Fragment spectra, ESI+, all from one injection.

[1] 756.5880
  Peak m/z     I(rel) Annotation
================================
  184.0726        100 C5H15NO4P+
  337.2734         38 C24H35N+•
   86.0958         18  C5H12N+
  185.0759         17
   81.0691         11    C6H9+
   67.0537         10    C5H7+
  124.9989          9 C2H6O4P+
  322.3466          9
  186.0771          8
   69.0692          8    C5H9+
Interpretation: The ion is C43H83NO7P+. Class: Glycerophospholipids. RT = 960 s

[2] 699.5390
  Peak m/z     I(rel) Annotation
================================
  146.9808        100 C2H5NaO4P+
  516.4731         83
   86.0957         70  C5H12N+
  640.4633         51 C34H68NNaO6P+ (loss of C3H9N)
  264.2675         50 C18H34N+
  265.2703         34
  494.4886         11 C32H64NO2+
   71.0724         10
  699.5447         10
  252.2680          8
Interpretation: Ion C37H77N2NaO6P+, likely [M+Na]+ of C37H77N2O6P; structure open. Class: Sphingolipids. RT = 967 s

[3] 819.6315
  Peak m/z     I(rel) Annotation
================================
  184.0726        100
   86.0957         43  C5H12N+
  185.0758         24
  146.9809         24 C2H5NaO4P+
  186.0773         19
  636.5658         14
   57.0694         11    C4H9+
  124.9989          9
   71.0849          6   C5H11+
   85.1006          5   C6H13+
Interpretation: The ion is C46H89N2NaO6P+. Another ion of the same compound would help confirm this. RT = 969 s

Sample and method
Species: Homo sapiens
MS platform: Orbitrap Fusion Lumos
Preparation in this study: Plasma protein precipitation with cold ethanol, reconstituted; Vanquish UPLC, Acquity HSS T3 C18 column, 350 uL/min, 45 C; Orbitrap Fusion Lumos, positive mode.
Group: suite 1 material B
Extract: cold ethanol protein precipitation
Method: C18 HSS T3, positive mode
Material: plasma (NIST RM 8231 suite)
Title: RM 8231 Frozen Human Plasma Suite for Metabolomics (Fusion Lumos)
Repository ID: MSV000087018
